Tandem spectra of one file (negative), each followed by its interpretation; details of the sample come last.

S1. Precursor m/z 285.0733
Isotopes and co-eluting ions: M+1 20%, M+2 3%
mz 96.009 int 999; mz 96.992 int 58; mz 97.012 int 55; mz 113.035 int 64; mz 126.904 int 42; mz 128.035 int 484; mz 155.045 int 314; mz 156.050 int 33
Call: Likely formula C11H14N2O7 ([M-H]-, ion C11H13N2O7-). tR 0.4 min.
Peaks:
- 96.009 C4H2NO2-
- 96.992 C4HO3-
- 113.035 C4H5N2O2-
- 128.035 C5H6NO3-
- 155.045 C6H7N2O3-
Possible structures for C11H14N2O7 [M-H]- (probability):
- 20% CC(=O)NC1CC(=O)N(C(CCC(=O)O)C(=O)O)C1=O (in silico)
- 80% something else

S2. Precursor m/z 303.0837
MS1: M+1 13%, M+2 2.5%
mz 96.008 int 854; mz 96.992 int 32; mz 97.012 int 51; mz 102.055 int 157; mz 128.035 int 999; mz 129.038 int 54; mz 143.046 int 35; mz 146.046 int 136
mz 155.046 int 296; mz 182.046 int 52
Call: Neutral formula C11H16N2O8 ([M-H]-); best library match spaglumic acid, SMILES CC(=O)NC(CC(=O)O)C(=O)NC(CCC(=O)O)C(=O)O. tR 0.4 min.
Peaks:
- 96.008 C4H2NO2-
- 96.992 C4HO3-
- 102.055 C4H8NO2-
- 128.035 C5H6NO3- (*C(CC(=O)O)NC(C)=O)
- 146.046 C5H8NO4- (*NC(CCC(=O)O)C(=O)O)
- 155.046 C6H7N2O3-
- 182.046 C8H8NO4-

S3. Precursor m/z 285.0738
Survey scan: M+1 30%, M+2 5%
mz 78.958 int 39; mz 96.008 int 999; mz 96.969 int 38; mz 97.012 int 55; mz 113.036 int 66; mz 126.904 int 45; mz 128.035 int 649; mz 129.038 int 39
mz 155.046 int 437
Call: Likely formula C11H14N2O7 ([M-H]-, ion C11H13N2O7-). Class: Carboxylic acids and derivatives. tR 0.4 min.
Peaks:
- 96.008 C4H2NO2-
- 113.036 C4H5N2O2-
- 128.035 C5H6NO3-
- 155.046 C6H7N2O3-
Possible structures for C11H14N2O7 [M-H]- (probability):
- 20% CC(=O)NC1CC(=O)N(C(CCC(=O)O)C(=O)O)C1=O (in silico)
- 80% something else

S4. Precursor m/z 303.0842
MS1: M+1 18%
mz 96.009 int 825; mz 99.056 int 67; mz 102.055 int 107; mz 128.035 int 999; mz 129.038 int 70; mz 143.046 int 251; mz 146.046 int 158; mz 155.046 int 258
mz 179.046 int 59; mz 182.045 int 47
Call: [M-H]- of C11H16N2O8. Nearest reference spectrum spaglumic acid, C(CCC(=O)O)(NC(=O)C(CC(=O)O)NC(C)=O)C(=O)O; the fit is partial, so an isomer is as likely. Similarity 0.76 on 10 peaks. tR 0.4 min.
Peaks:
- 96.009 C4H2NO2-
- 102.055 C4H8NO2-
- 128.035 C5H6NO3-
- 146.046 C5H8NO4-
- 155.046 C6H7N2O3-
- 182.045 C8H8NO4-

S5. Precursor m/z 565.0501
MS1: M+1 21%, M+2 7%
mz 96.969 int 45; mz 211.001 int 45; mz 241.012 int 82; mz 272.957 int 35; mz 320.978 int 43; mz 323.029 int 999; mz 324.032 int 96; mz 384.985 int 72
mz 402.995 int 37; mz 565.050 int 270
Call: Neutral formula C15H24N2O17P2 ([M-H]-); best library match Uridine diphosphate glucose, SMILES O=c1ccn(C2OC(COP(=O)(O)OP(=O)(O)OC3OC(CO)C(O)C(O)C3O)C(O)C2O)c(=O)[nH]1. A positional isomer or stereoisomer could give the same spectrum. tR 0.4 min.
Peaks:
- 96.969 H2O4P-
- 384.985 C9H11N2O11P2-
- 402.995 C9H13N2O12P2-
- 565.050 C15H23N2O17P2- (precursor)

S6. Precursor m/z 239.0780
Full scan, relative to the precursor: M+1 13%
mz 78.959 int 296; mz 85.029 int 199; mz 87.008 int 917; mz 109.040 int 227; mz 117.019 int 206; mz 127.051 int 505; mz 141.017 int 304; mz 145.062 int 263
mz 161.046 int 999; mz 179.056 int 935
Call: Ion formula C8H15O8-; adduct and structure open. tR 0.5 min.
Peaks:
- 85.029 C4H5O2-
- 87.008 C3H3O3-
- 117.019 C4H5O4-
- 161.046 C6H9O5-
- 179.056 C6H11O6-

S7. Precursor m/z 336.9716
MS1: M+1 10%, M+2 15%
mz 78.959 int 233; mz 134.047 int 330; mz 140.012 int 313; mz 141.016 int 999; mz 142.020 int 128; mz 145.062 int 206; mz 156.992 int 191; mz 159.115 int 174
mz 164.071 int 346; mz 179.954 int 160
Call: No annotation. tR 0.6 min.

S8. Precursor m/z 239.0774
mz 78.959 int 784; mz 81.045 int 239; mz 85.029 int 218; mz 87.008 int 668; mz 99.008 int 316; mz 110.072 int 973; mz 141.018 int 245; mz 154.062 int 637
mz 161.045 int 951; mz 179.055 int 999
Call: Ion formula C8H15O8-; adduct and structure open. Class: Organooxygen compounds. tR 0.6 min.
Peaks:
- 85.029 C4H5O2-
- 87.008 C3H3O3-
- 99.008 C4H3O3-
- 141.018 C6H5O4-
- 161.045 C6H9O5-
- 179.055 C6H11O6-

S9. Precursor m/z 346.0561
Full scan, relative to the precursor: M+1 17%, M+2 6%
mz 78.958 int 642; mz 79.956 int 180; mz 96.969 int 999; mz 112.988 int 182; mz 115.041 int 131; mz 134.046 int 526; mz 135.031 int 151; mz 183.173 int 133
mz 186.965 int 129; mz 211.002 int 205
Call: Ion formula C10H13N5O7P-; adduct and structure open. Class: Purine nucleotides. tR 0.6 min.
Peaks:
- 78.958 O3P-
- 96.969 H2O4P-
- 112.988 C4HO4-
- 115.041 C5H7O3-

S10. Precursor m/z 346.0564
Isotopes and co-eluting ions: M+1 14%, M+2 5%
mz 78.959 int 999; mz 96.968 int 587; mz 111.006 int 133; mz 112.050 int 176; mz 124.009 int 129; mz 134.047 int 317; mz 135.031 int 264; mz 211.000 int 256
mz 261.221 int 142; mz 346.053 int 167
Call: Ion formula C10H13N5O7P-; adduct and structure open. tR 0.6 min.
Peaks:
- 78.959 O3P-
- 96.968 H2O4P-
- 346.053 C10H13N5O7P- (precursor)

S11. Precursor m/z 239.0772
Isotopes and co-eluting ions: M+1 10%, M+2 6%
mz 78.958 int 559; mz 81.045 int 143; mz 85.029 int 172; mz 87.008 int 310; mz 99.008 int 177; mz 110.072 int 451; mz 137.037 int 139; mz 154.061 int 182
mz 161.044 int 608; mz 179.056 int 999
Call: Ion formula C8H15O8-; adduct and structure open. tR 0.7 min.
Peaks:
- 85.029 C4H5O2-
- 87.008 C3H3O3-
- 99.008 C4H3O3-
- 161.044 C6H9O5-
- 179.056 C6H11O6-

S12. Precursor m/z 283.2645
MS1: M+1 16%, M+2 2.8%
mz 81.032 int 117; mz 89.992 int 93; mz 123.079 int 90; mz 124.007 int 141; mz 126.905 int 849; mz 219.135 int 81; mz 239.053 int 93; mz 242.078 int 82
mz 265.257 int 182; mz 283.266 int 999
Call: Not annotated. tR 0.7 min.

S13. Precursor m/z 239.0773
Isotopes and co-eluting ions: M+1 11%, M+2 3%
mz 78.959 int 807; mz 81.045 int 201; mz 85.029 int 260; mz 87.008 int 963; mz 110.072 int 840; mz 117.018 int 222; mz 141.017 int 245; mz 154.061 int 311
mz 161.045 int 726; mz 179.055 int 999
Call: Ion formula C8H15O8-; adduct and structure open. tR 0.7 min.
Peaks:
- 85.029 C4H5O2-
- 87.008 C3H3O3-
- 117.018 C4H5O4-
- 161.045 C6H9O5-
- 179.055 C6H11O6-

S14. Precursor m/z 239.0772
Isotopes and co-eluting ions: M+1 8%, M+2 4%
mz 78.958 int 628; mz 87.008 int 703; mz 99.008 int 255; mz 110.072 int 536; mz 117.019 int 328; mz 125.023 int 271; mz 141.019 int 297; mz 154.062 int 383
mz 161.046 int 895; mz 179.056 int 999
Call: Ion formula C8H15O8-; adduct and structure open. tR 0.7 min.
Peaks:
- 87.008 C3H3O3-
- 99.008 C4H3O3-
- 117.019 C4H5O4-
- 141.019 C6H5O4-
- 161.046 C6H9O5-
- 179.056 C6H11O6-

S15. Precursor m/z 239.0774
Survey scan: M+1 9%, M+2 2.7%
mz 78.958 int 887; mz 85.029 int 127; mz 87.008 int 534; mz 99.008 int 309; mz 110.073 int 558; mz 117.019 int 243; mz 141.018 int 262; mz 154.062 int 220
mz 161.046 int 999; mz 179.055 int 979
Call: Ion formula C8H15O8-; adduct and structure open. Class: Organooxygen compounds. tR 0.8 min.
Peaks:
- 85.029 C4H5O2-
- 87.008 C3H3O3-
- 99.008 C4H3O3-
- 117.019 C4H5O4-
- 141.018 C6H5O4-
- 161.046 C6H9O5-
- 179.055 C6H11O6-

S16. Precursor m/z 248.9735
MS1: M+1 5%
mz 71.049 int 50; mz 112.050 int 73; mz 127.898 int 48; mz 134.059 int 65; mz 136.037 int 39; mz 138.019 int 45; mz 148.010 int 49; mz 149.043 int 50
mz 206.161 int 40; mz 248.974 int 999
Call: Unknown. tR 0.8 min.

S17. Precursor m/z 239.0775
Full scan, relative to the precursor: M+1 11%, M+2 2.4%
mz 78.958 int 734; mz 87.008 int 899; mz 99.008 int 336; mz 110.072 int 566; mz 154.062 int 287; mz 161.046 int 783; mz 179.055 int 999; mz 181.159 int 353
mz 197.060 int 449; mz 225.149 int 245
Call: Ion formula C8H15O8-; adduct and structure open. tR 0.8 min.
Peaks:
- 87.008 C3H3O3-
- 99.008 C4H3O3-
- 161.046 C6H9O5-
- 179.055 C6H11O6-

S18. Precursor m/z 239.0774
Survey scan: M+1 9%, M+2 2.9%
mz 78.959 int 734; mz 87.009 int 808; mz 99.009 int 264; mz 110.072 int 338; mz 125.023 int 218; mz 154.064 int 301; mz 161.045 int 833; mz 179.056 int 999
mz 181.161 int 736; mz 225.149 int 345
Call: Ion formula C8H15O8-; adduct and structure open. tR 0.8 min.
Peaks:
- 87.009 C3H3O3-
- 99.009 C4H3O3-
- 125.023 C6H5O3-
- 161.045 C6H9O5-
- 179.056 C6H11O6-

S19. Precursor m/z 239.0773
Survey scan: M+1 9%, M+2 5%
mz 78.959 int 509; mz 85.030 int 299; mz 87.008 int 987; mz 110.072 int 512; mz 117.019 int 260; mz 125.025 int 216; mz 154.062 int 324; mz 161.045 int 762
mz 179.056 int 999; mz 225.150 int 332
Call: Ion formula C8H15O8-; adduct and structure open. tR 0.8 min.
Peaks:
- 85.030 C4H5O2-
- 87.008 C3H3O3-
- 117.019 C4H5O4-
- 125.025 C6H5O3-
- 161.045 C6H9O5-
- 179.056 C6H11O6-

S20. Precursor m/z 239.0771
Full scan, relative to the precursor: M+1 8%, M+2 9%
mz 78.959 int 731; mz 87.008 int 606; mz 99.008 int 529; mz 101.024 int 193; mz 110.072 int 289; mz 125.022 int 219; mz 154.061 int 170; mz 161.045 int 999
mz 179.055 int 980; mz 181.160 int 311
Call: Ion formula C8H15O8-; adduct and structure open. tR 0.9 min.
Peaks:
- 87.008 C3H3O3-
- 99.008 C4H3O3-
- 101.024 C4H5O3-
- 161.045 C6H9O5-
- 179.055 C6H11O6-

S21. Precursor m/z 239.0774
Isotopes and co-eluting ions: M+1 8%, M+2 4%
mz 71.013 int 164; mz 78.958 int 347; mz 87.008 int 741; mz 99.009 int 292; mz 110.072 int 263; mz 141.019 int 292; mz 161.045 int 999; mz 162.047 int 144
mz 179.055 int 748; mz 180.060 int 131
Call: Ion formula C8H15O8-; adduct and structure open. tR 0.9 min.
Peaks:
- 71.013 C3H3O2-
- 87.008 C3H3O3-
- 99.009 C4H3O3-
- 141.019 C6H5O4-
- 161.045 C6H9O5-
- 179.055 C6H11O6-

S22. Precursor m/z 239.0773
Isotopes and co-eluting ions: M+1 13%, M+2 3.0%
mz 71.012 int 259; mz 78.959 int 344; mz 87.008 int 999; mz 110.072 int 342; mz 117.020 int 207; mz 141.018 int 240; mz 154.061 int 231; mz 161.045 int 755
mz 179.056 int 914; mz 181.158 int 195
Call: Ion formula C8H15O8-; adduct and structure open. tR 0.9 min.
Peaks:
- 87.008 C3H3O3-
- 117.020 C4H5O4-
- 161.045 C6H9O5-
- 179.056 C6H11O6-

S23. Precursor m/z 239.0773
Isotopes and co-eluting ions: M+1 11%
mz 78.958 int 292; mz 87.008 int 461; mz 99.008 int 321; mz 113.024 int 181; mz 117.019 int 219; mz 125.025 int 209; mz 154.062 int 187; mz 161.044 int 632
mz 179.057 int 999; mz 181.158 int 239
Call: Ion formula C8H15O8-; adduct and structure open. Class: Organooxygen compounds. tR 1.0 min.
Peaks:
- 87.008 C3H3O3-
- 99.008 C4H3O3-
- 113.024 C5H5O3-
- 117.019 C4H5O4-
- 125.025 C6H5O3-
- 161.044 C6H9O5-
- 179.057 C6H11O6-

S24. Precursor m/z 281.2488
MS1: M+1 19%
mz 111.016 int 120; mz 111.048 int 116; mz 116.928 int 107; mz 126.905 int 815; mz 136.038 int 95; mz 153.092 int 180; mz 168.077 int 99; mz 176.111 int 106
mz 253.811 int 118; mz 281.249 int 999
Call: Not annotated. tR 1.0 min.

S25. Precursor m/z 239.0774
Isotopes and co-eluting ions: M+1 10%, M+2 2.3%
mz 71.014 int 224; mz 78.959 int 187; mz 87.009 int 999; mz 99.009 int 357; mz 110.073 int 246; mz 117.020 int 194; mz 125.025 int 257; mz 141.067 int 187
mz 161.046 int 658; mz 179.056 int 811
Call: Ion formula C8H15O8-; adduct and structure open. tR 1.0 min.
Peaks:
- 71.014 C3H3O2-
- 87.009 C3H3O3-
- 99.009 C4H3O3-
- 117.020 C4H5O4-
- 125.025 C6H5O3-
- 161.046 C6H9O5-
- 179.056 C6H11O6-

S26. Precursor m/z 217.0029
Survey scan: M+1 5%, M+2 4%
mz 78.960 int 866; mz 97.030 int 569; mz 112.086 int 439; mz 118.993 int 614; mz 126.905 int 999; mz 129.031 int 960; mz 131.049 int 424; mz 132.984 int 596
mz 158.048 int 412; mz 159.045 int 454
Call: No confident match or formula. tR 1.0 min.

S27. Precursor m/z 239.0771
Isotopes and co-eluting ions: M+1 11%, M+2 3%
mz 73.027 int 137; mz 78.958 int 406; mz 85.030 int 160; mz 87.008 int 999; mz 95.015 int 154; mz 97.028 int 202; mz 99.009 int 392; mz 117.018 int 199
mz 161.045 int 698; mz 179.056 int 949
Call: Ion formula C8H15O8-; adduct and structure open. Class: Organooxygen compounds. tR 1.0 min.
Peaks:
- 85.030 C4H5O2-
- 87.008 C3H3O3-
- 95.015 C5H3O2-
- 99.009 C4H3O3-
- 117.018 C4H5O4-
- 161.045 C6H9O5-
- 179.056 C6H11O6-

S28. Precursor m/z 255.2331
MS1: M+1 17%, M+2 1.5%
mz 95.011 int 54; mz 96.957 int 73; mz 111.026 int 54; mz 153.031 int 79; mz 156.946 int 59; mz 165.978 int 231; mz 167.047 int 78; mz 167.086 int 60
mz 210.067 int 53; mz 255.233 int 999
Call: Unassigned. tR 1.1 min.

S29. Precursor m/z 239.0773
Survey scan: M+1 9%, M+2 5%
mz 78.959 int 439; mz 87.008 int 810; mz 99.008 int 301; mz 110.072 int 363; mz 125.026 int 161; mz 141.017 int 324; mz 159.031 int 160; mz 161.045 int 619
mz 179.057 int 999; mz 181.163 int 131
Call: Ion formula C8H15O8-; adduct and structure open. tR 1.1 min.
Peaks:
- 87.008 C3H3O3-
- 99.008 C4H3O3-
- 125.026 C6H5O3-
- 159.031 C6H7O5-
- 161.045 C6H9O5-
- 179.057 C6H11O6-

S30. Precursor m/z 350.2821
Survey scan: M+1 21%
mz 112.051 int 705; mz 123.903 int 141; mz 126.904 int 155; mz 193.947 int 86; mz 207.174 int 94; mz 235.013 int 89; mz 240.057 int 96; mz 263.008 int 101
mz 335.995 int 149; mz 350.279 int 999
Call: Unassigned. tR 1.1 min.

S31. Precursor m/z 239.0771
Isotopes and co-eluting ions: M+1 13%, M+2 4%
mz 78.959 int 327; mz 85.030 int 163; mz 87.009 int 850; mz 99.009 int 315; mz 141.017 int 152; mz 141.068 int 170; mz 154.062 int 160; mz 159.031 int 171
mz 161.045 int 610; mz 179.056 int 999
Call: Ion formula C8H15O8-; adduct and structure open. tR 1.1 min.
Peaks:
- 85.030 C4H5O2-
- 87.009 C3H3O3-
- 99.009 C4H3O3-
- 159.031 C6H7O5-
- 161.045 C6H9O5-
- 179.056 C6H11O6-

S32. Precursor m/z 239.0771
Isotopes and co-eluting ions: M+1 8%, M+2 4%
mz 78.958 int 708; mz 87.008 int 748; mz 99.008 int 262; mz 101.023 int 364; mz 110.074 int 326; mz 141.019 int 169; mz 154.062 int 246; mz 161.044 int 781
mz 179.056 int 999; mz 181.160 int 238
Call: Ion formula C8H15O8-; adduct and structure open. tR 1.1 min.
Peaks:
- 87.008 C3H3O3-
- 99.008 C4H3O3-
- 101.023 C4H5O3-
- 141.019 C6H5O4-
- 161.044 C6H9O5-
- 179.056 C6H11O6-

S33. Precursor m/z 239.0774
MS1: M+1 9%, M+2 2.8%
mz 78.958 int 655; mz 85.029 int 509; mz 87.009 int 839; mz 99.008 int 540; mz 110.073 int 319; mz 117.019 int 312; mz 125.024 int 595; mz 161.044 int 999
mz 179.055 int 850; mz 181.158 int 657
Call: Ion formula C8H15O8-; adduct and structure open. tR 1.1 min.
Peaks:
- 85.029 C4H5O2-
- 87.009 C3H3O3-
- 99.008 C4H3O3-
- 117.019 C4H5O4-
- 125.024 C6H5O3-
- 161.044 C6H9O5-
- 179.055 C6H11O6-

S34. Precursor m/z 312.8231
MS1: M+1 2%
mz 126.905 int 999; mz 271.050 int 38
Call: Unassigned. tR 1.2 min.

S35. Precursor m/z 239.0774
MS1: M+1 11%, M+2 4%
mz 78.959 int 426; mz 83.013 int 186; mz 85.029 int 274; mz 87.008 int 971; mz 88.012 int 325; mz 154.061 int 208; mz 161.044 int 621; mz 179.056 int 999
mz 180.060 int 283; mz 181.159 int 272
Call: Ion formula C8H15O8-; adduct and structure open. tR 1.2 min.
Peaks:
- 83.013 C4H3O2-
- 85.029 C4H5O2-
- 87.008 C3H3O3-
- 161.044 C6H9O5-
- 179.056 C6H11O6-

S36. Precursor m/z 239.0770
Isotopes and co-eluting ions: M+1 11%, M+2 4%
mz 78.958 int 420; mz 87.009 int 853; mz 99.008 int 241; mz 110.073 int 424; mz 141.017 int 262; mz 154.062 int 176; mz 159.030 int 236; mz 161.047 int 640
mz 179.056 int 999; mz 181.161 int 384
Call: Ion formula C8H15O8-; adduct and structure open. Class: Organooxygen compounds. tR 1.2 min.
Peaks:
- 87.009 C3H3O3-
- 99.008 C4H3O3-
- 159.030 C6H7O5-
- 161.047 C6H9O5-
- 179.056 C6H11O6-

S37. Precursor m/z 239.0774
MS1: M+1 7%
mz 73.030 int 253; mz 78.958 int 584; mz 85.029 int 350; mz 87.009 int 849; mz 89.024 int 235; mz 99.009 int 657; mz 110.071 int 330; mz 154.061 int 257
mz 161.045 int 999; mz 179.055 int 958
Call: Ion formula C8H15O8-; adduct and structure open. tR 1.2 min.
Peaks:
- 73.030 C3H5O2-
- 85.029 C4H5O2-
- 87.009 C3H3O3-
- 89.024 C3H5O3-
- 99.009 C4H3O3-
- 161.045 C6H9O5-
- 179.055 C6H11O6-

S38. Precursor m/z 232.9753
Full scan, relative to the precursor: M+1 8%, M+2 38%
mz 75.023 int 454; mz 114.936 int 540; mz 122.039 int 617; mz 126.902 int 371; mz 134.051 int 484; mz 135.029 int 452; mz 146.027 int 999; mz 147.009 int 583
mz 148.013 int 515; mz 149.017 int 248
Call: Not annotated. tR 1.2 min.

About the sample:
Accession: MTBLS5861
